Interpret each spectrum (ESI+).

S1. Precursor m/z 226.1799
95.0859 [100] C7H11+; 81.0704 [82] C6H9+; 173.1323 [70] C13H17+ loss of 2 H2O + NH3; 107.0858 [48] C8H11+; 109.1014 [37] C8H13+; 131.0855 [35] C10H11+ loss of C3H13NO2; 93.0703 [34] C7H9+; 83.0860 [33] C6H11+; 175.1480 [30]; 226.1799 [28] precursor; 163.1478 [27] C12H19+ loss of CH5NO2; 121.1012 [21] C9H13+; 149.1323 [20] C11H17+ loss of C2H7NO2; 97.1015 [20] C7H13+; 209.1534 [19] C13H21O2+ loss of NH3; 191.1428 [19] C13H19O+ loss of H2O + NH3; 79.0547 [18] C6H7+; 147.1166 [17] C11H15+ loss of C2H9NO2; 97.0651 [15] C6H9O+; 111.0806 [14] C7H11O+; 133.1011 [12]; 174.1357 [12]; 193.1587 [12]; 91.0546 [11] C7H7+; 119.0856 [11] C9H11+; 105.0701 [10] C8H9+; 180.1743 [10] C12H22N+ loss of CH2O2; 135.1167 [9] C10H15+ loss of C3H9NO2
Result: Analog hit: Brassylic acid | O=C(O)CCCCCCCCCCCC(=O)O | [M+H-H2O]+ | delta -0.9840 | +HN -O. Ion formula C13H24NO2+. Reads as O replaced by NH (such as acid to amide). The link is tentative. Retention time: 348 s.

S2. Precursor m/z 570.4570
89.0602 [100] C4H9O2+; 133.0859 [71] C6H13O3+; 371.2271 [29]; 177.1120 [22] C8H17O4+; 372.2303 [6]; 134.0892 [5]; 90.0635 [4]; 87.0445 [4] C4H7O2+; 327.2009 [4]; 283.1745 [4]
Result: Ion C29H64NO9+, likely [M+NH4]+ of C29H60O9; structure open. Likely class: Organooxygen compounds. Confidence 0.96. Retention time: 337 s.
Chance of each structure for C29H60O9 [M+NH4]+: CCCCCCCCCCCC(C)OCCOCCOCCOCCOCCOCCOCCOCCO 0.26 | CCCCCCCCCCCCCOCCOCCOCCOCCOCCOCCOCCOCCO 0.14 | CCCCCCCCCCC(CC)OCCOCCOCCOCCOCCOCCOCCOCCO (in silico) 0.04 | CCCCCCC(CCCCCC)OCCOCCOCCOCCOCCOCCOCCOCCO (in silico) 0.03 | none of these 0.53

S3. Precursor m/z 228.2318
228.2319 [100] precursor; 95.0859 [66] C7H11+; 175.1481 [45]; 109.1014 [42] C8H13+; 83.0861 [33] C6H11+; 81.0704 [30] C6H9+; 97.1016 [26] C7H13+; 193.1587 [19]; 84.0813 [13] C5H10N+; 133.1012 [13]; 119.0857 [11]; 176.1516 [8]; 111.0807 [8] C7H11O+; 93.0703 [8] C7H9+; 96.0893 [8]; 151.1479 [8] C11H19+ loss of C3H11NO; 147.1166 [7]; 188.1071 [7]; 211.1692 [6]; 97.0652 [6] C6H9O+; 149.1324 [6]; 110.1047 [6]; 137.0959 [5]; 123.1168 [5] C9H15+; 147.0665 [5]; 107.0858 [5] C8H11+; 187.0977 [5]; 135.1169 [5]
Result: Ion formula C14H30NO+; adduct and structure open. Confidence 0.97. Retention time: 348 s.

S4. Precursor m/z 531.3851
531.3864 [100] precursor; 119.0857 [13] C9H11+; 87.0445 [5] C4H7O2+; 426.3199 [3]; 89.0601 [3]; 117.0924 [2]; 115.0765 [2] C6H11O2+; 133.0875 [2]; 108.0870 [2]; 121.0664 [2]; 298.2325 [2]; 165.0928 [2]; 133.0659 [2] C9H9O+; 101.0725 [2]; 359.2136 [2]; 237.1662 [1]; 175.1345 [1]; 314.1984 [1]; 447.3527 [1]; 291.2342 [1]; 157.1242 [1]; 99.0814 [1] C6H11O+; 491.2819 [1]; 156.0671 [1]; 360.2134 [1]; 193.1253 [1]
Result: Ion C27H56NaO8+, likely [M+Na]+ of C27H56O8; structure open. This ion alone may not settle the call. Confidence 0.92. Retention time: 339 s.

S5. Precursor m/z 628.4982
89.0602 [100] C4H9O2+; 133.0859 [64] C6H13O3+; 177.1120 [23] C8H17O4+; 85.1017 [12] C6H13+; 415.2537 [12] C18H39O10+; 308.1489 [8]; 117.0911 [7] C6H13O2+; 87.0445 [6] C4H7O2+; 611.4753 [6] C32H67O10+ loss of NH3; 134.0892 [5]; 221.1386 [4] C10H21O5+; 285.2786 [4] C18H37O2+; 628.4999 [4] precursor; 97.1017 [3] C7H13+; 90.0636 [3]; 251.0910 [3]; 416.2545 [3]
Result: Level 3: related to the [M+NH4]+ ion of Polidocanol, CCCCCCCCCCCCOCCOCCOCCOCCOCCOCCOCCOCCOCCO, with +C2H4 (+28.0313 Da). So [M+NH4]+ of C32H66O10. Most simply C2H4 more (chain two carbons longer, or two methyls), position undetermined. Treat the relationship as a lead only. Retention time: 345 s.

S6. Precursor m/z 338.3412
338.3415 [100] precursor; 83.0861 [63] C6H11+; 97.1016 [61] C7H13+; 95.0859 [46] C7H11+; 81.0704 [40] C6H9+; 321.3147 [34]; 109.1014 [32] C8H13+; 303.3040 [31]; 111.1171 [30] C8H15+; 135.1167 [28] C10H15+; 149.1324 [24] C11H17+; 121.1012 [23] C9H13+; 123.1170 [20] C9H15+; 114.0915 [19] C6H12NO+; 107.0859 [18] C8H11+; 100.0761 [17] C5H10NO+; 85.1017 [17] C6H13+; 97.0653 [16] C6H9O+; 163.1501 [16]; 93.0703 [16] C7H9+; 111.0808 [14] C7H11O+; 125.0960 [12] C8H13O+; 322.3177 [12]; 128.1072 [10] C7H14NO+; 125.1325 [10] C9H17+; 137.1341 [10]; 139.1115 [9] C9H15O+; 177.1637 [9] C13H21+
Result: Ion formula C22H44NO+; adduct and structure open. Confidence 1.00. Retention time: 350 s.

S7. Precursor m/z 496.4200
89.0602 [100]; 133.0860 [68]; 283.1748 [56] C12H27O7+; 177.1121 [21]; 252.1228 [12]; 234.1121 [10]; 284.1783 [9]; 134.0892 [6]; 195.1226 [5] C8H19O5+; 90.0635 [5]; 239.1486 [4] C10H23O6+
Result: Ion C26H58NO7+, likely [M+NH4]+ of C26H54O7; structure open. Likely class: Organooxygen compounds. Confidence 0.90. Retention time: 345 s.
Chance of each structure for C26H54O7 [M+NH4]+: 3,6,9,12,15,18-Hexaoxadotriacontan-1-ol, CCCCCCCCCCCCCCOCCOCCOCCOCCOCCOCCO 0.30 | CCCCCCCCCCCCC(C)OCCOCCOCCOCCOCCOCCO (in silico) 0.07 | none of these 0.63

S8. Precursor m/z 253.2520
95.0859 [100] C7H11+; 81.0704 [92] C6H9+; 109.1014 [80] C8H13+; 83.0860 [76] C6H11+; 97.1016 [70] C7H13+; 123.1169 [49] C9H15+; 135.1167 [40] C10H15+; 121.1013 [36] C9H13+; 149.1324 [36]; 219.2105 [35] C16H27+ loss of CH6O; 173.1324 [33]; 85.1017 [28] C6H13+; 93.0704 [27] C7H9+; 107.0857 [26] C8H11+; 253.2559 [23] precursor; 163.1482 [22]; 99.0809 [22] C6H11O+; 85.0288 [22]; 111.1170 [22] C8H15+; 137.1323 [22] C10H17+; 141.1273 [21] C9H17O+; 237.2208 [20] C16H29O+ loss of CH4; 85.0652 [18] C5H9O+; 97.0653 [17] C6H9O+; 111.0807 [17] C7H11O+; 225.2246 [16]; 125.0963 [16] C8H13O+; 113.0611 [15]
Result: Ion formula C17H33O+; adduct and structure open. Confidence 1.00. Retention time: 331 s.

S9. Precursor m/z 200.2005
200.2007 [100] precursor; 84.0813 [23] C5H10N+; 83.0861 [16] C6H11+; 97.1016 [11] C7H13+; 182.1903 [5] C12H24N+ loss of H2O; 98.0977 [3]; 81.0704 [3] C6H9+; 95.0859 [3] C7H11+; 111.1170 [3] C8H15+ loss of C4H11NO; 85.1018 [2] C6H13+; 85.0853 [1]; 98.1058 [1]; 109.1025 [1]
Result: Ion formula C12H26NO+; adduct and structure open. Confidence 1.00. Retention time: 330 s.

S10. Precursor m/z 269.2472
269.2473 [100] precursor; 95.0859 [63] C7H11+; 81.0704 [51] C6H9+; 109.1015 [42] C8H13+; 83.0861 [41] C6H11+; 97.1016 [37] C7H13+; 141.0546 [27]; 213.1274 [24]; 227.1430 [23]; 159.1166 [22]; 123.1169 [22] C9H15+; 253.1946 [19]; 85.1017 [18] C6H13+; 121.1014 [18] C9H13+; 107.0858 [16] C8H11+; 113.0599 [15] C6H9O2+; 135.1169 [15] C10H15+; 171.0803 [15]; 254.1662 [15]; 85.0653 [15] C5H9O+; 111.1171 [15] C8H15+; 137.1326 [15] C10H17+; 93.0703 [15] C7H9+; 233.2259 [13] C17H29+ loss of 2 H2O; 173.1326 [12]; 228.2321 [11]; 211.1484 [11]; 149.1327 [10]
Result: Ion formula C17H33O2+; adduct and structure open. Confidence 0.99. Retention time: 332 s.

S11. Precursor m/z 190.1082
149.0820 [100] C7H9N4+ loss of C2H3N; 190.1089 [36] precursor; 148.0867 [31] C8H10N3+ loss of CH2N2; 110.0715 [22] C5H8N3+ loss of C4H4N2; 107.0607 [17] C6H7N2+ loss of C3H5N3; 108.0560 [16] C5H6N3+ loss of C4H6N2; 80.0500 [15] C5H6N+; 124.0869 [14] C6H10N3+ loss of C3H2N2; 173.0821 [14] C9H9N4+ loss of NH3; 150.0889 [14]; 122.0714 [13] C6H8N3+ loss of C3H4N2; 163.0975 [12] C8H11N4+ loss of HCN; 109.0762 [11] C6H9N2+ loss of C3H3N3; 151.0979 [10] C7H11N4+ loss of C2HN; 150.1024 [10] C8H12N3+ loss of CN2; 111.0795 [9]; 149.0231 [8]; 81.0454 [7] C4H5N2+; 175.0975 [7]; 83.0610 [6] C4H7N2+; 95.0608 [6] C5H7N2+ loss of C4H5N3; 134.0711 [6] C7H8N3+ loss of C2H4N2; 136.0867 [6] C7H10N3+ loss of C2H2N2; 112.0874 [5] C5H10N3+ loss of C4H2N2; 133.0755 [4] C8H9N2+ loss of CH3N3; 111.0915 [4]; 97.0761 [3]; 135.0663 [3]
Result: Ion formula C9H12N5+; adduct and structure open. Confidence 0.97. Retention time: 360 s.

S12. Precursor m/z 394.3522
89.0602 [100]; 195.1226 [69] C8H19O5+; 133.0860 [54]; 349.2334 [26]; 377.3272 [26] C21H45O5+ loss of NH3; 85.1018 [18] C6H13+; 95.0867 [10] C7H11+; 109.1027 [9]; 177.1149 [9]; 228.1260 [9]; 81.0710 [8] C6H9+; 394.3495 [8] precursor; 196.1288 [8]; 378.3356 [8]; 355.1969 [7]; 107.0714 [7] C4H11O3+; 83.0865 [7] C6H11+; 151.0982 [6]; 85.0658 [6] C5H9O+; 97.1020 [6] C7H13+; 303.2338 [6]; 371.1927 [4]; 210.1149 [4]; 136.1133 [3]
Result: Ion C21H48NO5+, likely [M+NH4]+ of C21H44O5; structure open. Likely class: Organooxygen compounds. Confidence 0.91. Retention time: 343 s.
Chance of each structure for C21H44O5 [M+NH4]+: 2-[2-[2-(2-tridecoxyethoxy)ethoxy]ethoxy]ethanol, CCCCCCCCCCCCCOCCOCCOCCOCCO 0.13 | 2-[2-[2-(2-tridecan-7-yloxyethoxy)ethoxy]ethoxy]ethanol, CCCCCCC(CCCCCC)OCCOCCOCCOCCO 0.06 | CCCCCCCCCCCC(C)OCCOCCOCCOCCO (in silico) 0.04 | none of these 0.77

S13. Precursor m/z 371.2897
200.1279 [100] C10H18NO3+; 182.1174 [89] C10H16NO2+; 136.1120 [42] C9H14N+; 155.1065 [37] C9H15O2+; 164.1068 [25] C10H14NO+; 137.0960 [15] C9H13O+; 183.1207 [12]; 201.1311 [11]; 242.1383 [10] C12H20NO4+; 109.1014 [9] C8H13+; 312.2529 [9]; 95.0858 [7] C7H11+; 121.1013 [7] C9H13+; 283.2630 [6] C18H35O2+ loss of C2H4N2O2; 325.2117 [5]; 156.1100 [4]; 137.1154 [4]; 119.0856 [4] C9H11+; 90.9771 [4]; 165.1109 [3]
Result: Ion C20H39N2O4+, likely [M+NH4]+ of C20H35NO4; structure open. Likely class: Fatty Acyls. Confidence 0.99. Retention time: 333 s.

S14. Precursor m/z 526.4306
89.0602 [100]; 133.0859 [75]; 327.2008 [40]; 177.1119 [20]; 328.2045 [8]; 134.0892 [6]; 85.0765 [5]; 90.0634 [5]; 283.1748 [4] C12H27O7+; 85.1017 [4] C6H13+; 221.1379 [4]; 239.1486 [3]
Result: Ion C27H60NO8+, likely [M+NH4]+ of C27H56O8; structure open. Likely class: Organooxygen compounds. Confidence 0.98. Retention time: 338 s.
Chance of each structure for C27H56O8 [M+NH4]+: CCCCCCCCCCCCCOCCOCCOCCOCCOCCOCCOCCO 0.19 | CCCCCCCCCCCC(C)OCCOCCOCCOCCOCCOCCOCCO (in silico) 0.10 | none of these 0.71

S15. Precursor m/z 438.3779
89.0602 [100]; 133.0859 [71]; 239.1487 [69] C10H23O6+; 177.1119 [11]; 240.1519 [9]; 85.1017 [6] C6H13+; 421.3522 [6] C23H49O6+ loss of NH3; 195.1227 [6] C8H19O5+; 151.0963 [5] C6H15O4+; 134.0893 [5]; 90.0634 [5]; 398.2314 [3]
Result: Ion C23H52NO6+, likely [M+NH4]+ of C23H48O6; structure open. Likely class: Organooxygen compounds. Confidence 0.94. Retention time: 339 s.
Chance of each structure for C23H48O6 [M+NH4]+: 2-[2-[2-[2-(2-tridecoxyethoxy)ethoxy]ethoxy]ethoxy]ethanol, CCCCCCCCCCCCCOCCOCCOCCOCCOCCO 0.22 | CCCCCCCCCCCC(C)OCCOCCOCCOCCOCCO (in silico) 0.05 | none of these 0.73

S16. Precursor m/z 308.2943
308.2950 [100] precursor; 95.0859 [47] C7H11+; 109.1015 [40] C8H13+; 83.0861 [38] C6H11+; 81.0704 [36] C6H9+; 97.1016 [35] C7H13+; 128.1070 [23] C7H14NO+; 123.1171 [22] C9H15+; 85.1016 [19] C6H13+; 114.0915 [19] C6H12NO+; 111.1171 [17] C8H15+; 85.0288 [16]; 142.1245 [12]; 291.2722 [11]; 85.0661 [11]; 121.1027 [10]; 170.1553 [9]; 156.1400 [8]; 133.1025 [8]; 107.0869 [8]; 151.1494 [7] C11H19+; 291.3060 [5]; 93.0709 [5] C7H9+; 137.1339 [5]; 110.0719 [5]; 135.1179 [4] C10H15+; 113.0606 [4]; 268.1319 [4]
Result: Ion formula C20H38NO+; adduct and structure open. Confidence 1.00. Retention time: 350 s.

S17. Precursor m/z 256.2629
256.2631 [100] precursor; 84.0813 [11] C5H10N+; 83.0860 [6] C6H11+; 97.1015 [4] C7H13+; 238.2524 [3] C16H32N+ loss of H2O; 95.0859 [2] C7H11+; 98.0967 [2] C6H12N+; 81.0703 [2] C6H9+; 85.1017 [1] C6H13+; 111.1170 [1] C8H15+; 239.2554 [1]; 109.1014 [1] C8H13+; 85.0846 [1]
Result: Ion formula C16H34NO+; adduct and structure open. Confidence 1.00. Retention time: 353 s.

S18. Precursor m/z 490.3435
361.1923 [100] C21H30O3P+; 417.2549 [46] C25H38O3P+ loss of C4H11N; 473.3174 [35] C29H46O3P+ loss of NH3; 305.1298 [34] C17H22O3P+; 362.1956 [26]; 418.2580 [14]; 249.0673 [12] C13H14O3P+; 474.3209 [12]; 306.1335 [7]
Result: Ion formula C29H49NO3P+; adduct and structure open. This ion alone may not settle the call. Confidence 0.96. Retention time: 364 s.

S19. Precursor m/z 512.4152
89.0602 [100] C4H9O2+; 133.0859 [80] C6H13O3+; 327.2008 [49]; 177.1120 [20] C8H17O4+; 328.2043 [8]; 134.0893 [6]; 90.0635 [5]; 283.1747 [4]; 221.1381 [4]; 87.0446 [3]; 239.1484 [3]
Result: Ion C26H58NO8+, likely [M+NH4]+ of C26H54O8; structure open. Likely class: Organooxygen compounds. Confidence 0.95. Retention time: 330 s.
Chance of each structure for C26H54O8 [M+NH4]+: Dodecylheptaglycol, CCCCCCCCCCCCOCCOCCOCCOCCOCCOCCOCCO 0.30 | CCCCCCCCCCC(C)OCCOCCOCCOCCOCCOCCOCCO (in silico) 0.05 | none of these 0.65

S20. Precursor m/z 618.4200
89.0602 [100] C4H9O2+; 291.2312 [80]; 133.0860 [70] C6H13O3+; 618.4208 [49] precursor; 121.0649 [48] C8H9O+; 85.1018 [48] C6H13+; 247.2054 [37] C17H27O+; 165.0932 [33]; 87.0447 [24] C4H7O2+; 205.1068 [24] C9H17O5+; 177.1145 [22] C11H15NO+•; 447.2592 [18] C22H39O9+; 147.0805 [18] C10H11O+; 209.1171 [17] C12H17O3+; 573.4005 [17] C31H57O9+ loss of CH3NO; 292.2393 [14] C19H32O2+•; 248.2122 [12]; 149.0979 [11]; 134.0909 [11]; 117.0559 [10]; 335.2625 [10]; 447.3522 [8]; 135.0813 [7] C9H11O+; 161.0822 [5] C7H13O4+; 163.1127 [4] C11H15O+; 90.0642 [4]; 93.0710 [4] C7H9+; 574.4064 [4]
Result: Ion formula C32H60NO10+; adduct and structure open. Confidence 0.98. Retention time: 335 s.

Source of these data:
Acquired on: Q Exactive
Study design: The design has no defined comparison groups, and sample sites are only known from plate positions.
Run details: method: Q Exactive, data-dependent MS/MS; run type: blank
Project: Wide MS Course Human Habitat Group 1
Accession: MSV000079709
